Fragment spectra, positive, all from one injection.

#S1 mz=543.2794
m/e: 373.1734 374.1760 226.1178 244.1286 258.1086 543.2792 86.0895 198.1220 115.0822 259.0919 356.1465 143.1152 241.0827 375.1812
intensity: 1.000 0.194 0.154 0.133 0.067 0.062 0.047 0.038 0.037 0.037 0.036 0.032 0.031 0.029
ann: - - [C10H16N3O3+] [C10H18N3O4+] [C10H16N3O5+] [precursor] - - - - - - - -
Annotation: Ion C23H39N6O9+, likely [M+H]+ of C23H38N6O9; structure open. Observed at 127 s.
Chance of each structure for C23H38N6O9 [M+H]+: CCC(C)C(NC(=O)CN)C(=O)N1CCCC1C(=O)NC(CCC(N)=O)C(=O)NC(CCC(=O)O)C(=O)O (in silico): 0.12; CC(C)CC(NC(=O)CN)C(=O)N1CCCC1C(=O)NC(CCC(N)=O)C(=O)NC(CCC(=O)O)C(=O)O (in silico): 0.09; something else: 0.79

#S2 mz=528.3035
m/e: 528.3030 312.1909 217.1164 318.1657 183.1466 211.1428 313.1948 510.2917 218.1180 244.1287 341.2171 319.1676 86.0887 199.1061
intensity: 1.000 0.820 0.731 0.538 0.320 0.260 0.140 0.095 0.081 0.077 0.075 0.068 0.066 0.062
ann: [precursor] [C15H26N3O4+] - [C13H24N3O6+] - [C11H19N2O2+] - [C24H40N5O7+] - [C10H18N3O4+] - - - [C9H15N2O3+]
Annotation: Ion C24H42N5O8+, likely [M+H]+ of C24H41N5O8; structure open. Observed at 118 s.
Chance of each structure for C24H41N5O8 [M+H]+: CCC(C)C(NC(=O)C1CCCN1)C(=O)NC(C(=O)N1CCCC1C(=O)NC(C(=O)O)C(C)O)C(C)O (in silico): 0.08; CC(C)CC(NC(=O)C1CCCN1)C(=O)NC(C(=O)N1CCCC1C(=O)NC(C(=O)O)C(C)O)C(C)O (in silico): 0.05; something else: 0.87

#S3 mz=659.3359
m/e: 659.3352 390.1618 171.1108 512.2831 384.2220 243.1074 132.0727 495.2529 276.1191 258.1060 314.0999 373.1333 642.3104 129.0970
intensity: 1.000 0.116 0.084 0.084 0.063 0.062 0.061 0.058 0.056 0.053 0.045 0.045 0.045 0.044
ann: [precursor] - - - - - - - - - - [C14H21N4O8+] [C27H44N7O11+] -
Annotation: Ion C27H47N8O11+, likely [M+H]+ of C27H46N8O11; structure open. Observed at 117 s.

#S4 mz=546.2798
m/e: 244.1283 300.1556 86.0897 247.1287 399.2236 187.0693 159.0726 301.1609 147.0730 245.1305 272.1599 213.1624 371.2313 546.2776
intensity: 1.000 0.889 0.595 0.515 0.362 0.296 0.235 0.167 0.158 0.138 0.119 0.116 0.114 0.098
ann: [C10H18N3O4+] [C13H22N3O5+] - [C10H19N2O5+] - [C5H9N5O3+•] - - - - [C12H22N3O4+] [C16H21+] [C22H31N2O3+] [precursor]
Annotation: Ion C23H40N5O10+, likely [M+H]+ of C23H39N5O10; structure open. Observed at 123 s.

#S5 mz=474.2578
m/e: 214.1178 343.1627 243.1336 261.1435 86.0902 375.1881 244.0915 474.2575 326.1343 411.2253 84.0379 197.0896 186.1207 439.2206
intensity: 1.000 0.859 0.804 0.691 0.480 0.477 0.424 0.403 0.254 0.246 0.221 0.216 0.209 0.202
ann: [C9H16N3O3+] - [C11H19N2O4+] [C11H21N2O5+] - [C15H27N4O7+] [C9H14N3O5+] [precursor] [C14H20N3O6+] [C19H31N4O6+] - - - [C20H31N4O7+]
Annotation: Ion C20H36N5O8+, likely [M+H]+ of C20H35N5O8; structure open. Observed at 123 s.

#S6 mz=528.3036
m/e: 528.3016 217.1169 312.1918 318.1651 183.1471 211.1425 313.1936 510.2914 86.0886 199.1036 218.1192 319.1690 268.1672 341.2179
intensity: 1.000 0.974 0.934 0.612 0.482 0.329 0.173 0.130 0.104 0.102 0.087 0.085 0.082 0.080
ann: [precursor] [C9H17N2O4+] [C15H26N3O4+] [C13H24N3O6+] - [C11H19N2O2+] - [C24H40N5O7+] - [C4H15N4O5+] - - - -
Annotation: Ion C24H42N5O8+, likely [M+H]+ of C24H41N5O8; structure open. Observed at 117 s.
Chance of each structure for C24H41N5O8 [M+H]+: CC(C)CC(NC(=O)C1CCCN1)C(=O)NC(C(=O)N1CCCC1C(=O)NC(C(=O)O)C(C)O)C(C)O (in silico): 0.13; CCC(C)C(NC(=O)C1CCCN1)C(=O)NC(C(=O)N1CCCC1C(=O)NC(C(=O)O)C(C)O)C(C)O (in silico): 0.05; something else: 0.82

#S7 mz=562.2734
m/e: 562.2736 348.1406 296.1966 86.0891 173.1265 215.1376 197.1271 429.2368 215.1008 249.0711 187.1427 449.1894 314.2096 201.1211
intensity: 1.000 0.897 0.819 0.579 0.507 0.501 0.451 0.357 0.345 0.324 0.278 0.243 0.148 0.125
ann: [precursor] [C13H22N3O8+] [C15H26N3O3+] - - [C10H19N2O3+] [C10H17N2O2+] - - - [C9H19N2O2+] - [C20H28NO2+] -
Annotation: Ion C23H40N5O11+, likely [M+H]+ of C23H39N5O11; structure open. Observed at 123 s.

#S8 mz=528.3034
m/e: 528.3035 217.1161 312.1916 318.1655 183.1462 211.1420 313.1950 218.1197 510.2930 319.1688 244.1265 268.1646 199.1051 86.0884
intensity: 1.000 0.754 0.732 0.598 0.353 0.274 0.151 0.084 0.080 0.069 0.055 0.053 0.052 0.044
ann: [precursor] - [C15H26N3O4+] [C13H24N3O6+] - - - - [C24H40N5O7+] - - [C13H22N3O3+] - -
Annotation: Ion C24H42N5O8+, likely [M+H]+ of C24H41N5O8; structure open. Class: Polypeptides. Observed at 117 s.
Chance of each structure for C24H41N5O8 [M+H]+: CC(C)CC(NC(=O)C1CCCN1)C(=O)NC(C(=O)N1CCCC1C(=O)NC(C(=O)O)C(C)O)C(C)O (in silico): 0.13; CCC(C)C(NC(=O)C1CCCN1)C(=O)NC(C(=O)N1CCCC1C(=O)NC(C(=O)O)C(C)O)C(C)O (in silico): 0.05; something else: 0.82

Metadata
Source given for the study: Homo sapiens
MS platform: maXis
Setting: aerobic
Medium: tryptic soy broth
Extract: SPE, 100% methanol elution
Method: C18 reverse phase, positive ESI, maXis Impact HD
Material: culture supernatant
Dataset: HMP cultures full set
